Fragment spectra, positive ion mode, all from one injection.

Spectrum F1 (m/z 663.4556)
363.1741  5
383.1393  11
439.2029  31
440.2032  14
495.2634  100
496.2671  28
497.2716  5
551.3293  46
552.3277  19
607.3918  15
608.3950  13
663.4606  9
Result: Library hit: Tris(2,4-di-tert-butylphenyl)phosphate; C42H63O4P; [M+H]+; CC(C)(C)c1ccc(OP(=O)(Oc2ccc(C(C)(C)C)cc2C(C)(C)C)Oc2ccc(C(C)(C)C)cc2C(C)(C)C)c(C(C)(C)C)c1. Belongs to Organic acids and derivatives / Organic phosphoric acids and derivatives. It comes off at 10.1 min.
Peak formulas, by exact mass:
383.1393 = C22H24O4P+
439.2029 = C26H32O4P+
495.2634 = C30H40O4P+
551.3293 = C34H48O4P+
607.3918 = C38H56O4P+ (loss of C4H8)
608.3950 = C38H57O4P+•

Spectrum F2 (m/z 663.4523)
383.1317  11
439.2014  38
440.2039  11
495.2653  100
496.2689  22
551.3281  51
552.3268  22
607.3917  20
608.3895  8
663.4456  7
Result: Tris(2,4-di-tert-butylphenyl)phosphate, C42H63O4P, [M+H]+, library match (level 2). SMILES CC(C)(C)c1ccc(OP(=O)(Oc2ccc(C(C)(C)C)cc2C(C)(C)C)Oc2ccc(C(C)(C)C)cc2C(C)(C)C)c(C(C)(C)C)c1. Belongs to Organic acids and derivatives / Organic phosphoric acids and derivatives. It comes off at 10.2 min.
Peak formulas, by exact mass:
439.2014 = C26H32O4P+
495.2653 = C30H40O4P+
551.3281 = C34H48O4P+
607.3917 = C38H56O4P+ (loss of C4H8)
663.4456 = C42H64O4P+ precursor

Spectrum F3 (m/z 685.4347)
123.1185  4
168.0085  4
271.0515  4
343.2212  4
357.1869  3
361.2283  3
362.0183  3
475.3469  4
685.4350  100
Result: Composition C42H63NaO4P+; not identified further. Likely class: Organic phosphoric acids and derivatives. Another ion of the same compound would help confirm this. Estimated probability 0.93. It comes off at 10.0 min.

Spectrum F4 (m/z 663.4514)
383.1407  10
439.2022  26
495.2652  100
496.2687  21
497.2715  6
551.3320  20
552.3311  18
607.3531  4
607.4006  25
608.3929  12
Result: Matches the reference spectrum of Tris(2,4-di-tert-butylphenyl)phosphate. Formula C42H63O4P, ion [M+H]+, structure CC(C)(C)c1cc(C(C)(C)C)ccc1OP(=O)(Oc1ccc(C(C)(C)C)cc1C(C)(C)C)Oc1ccc(C(C)(C)C)cc1C(C)(C)C. Belongs to Organic acids and derivatives / Organic phosphoric acids and derivatives. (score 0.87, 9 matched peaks). It comes off at 10.0 min.
Peak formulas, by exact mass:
383.1407 = C22H24O4P+
439.2022 = C26H32O4P+
495.2652 = C30H40O4P+
552.3311 = C34H49O4P+•
608.3929 = C38H57O4P+•

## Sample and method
Mass spectrometer: maXis
Run type: standard
Method: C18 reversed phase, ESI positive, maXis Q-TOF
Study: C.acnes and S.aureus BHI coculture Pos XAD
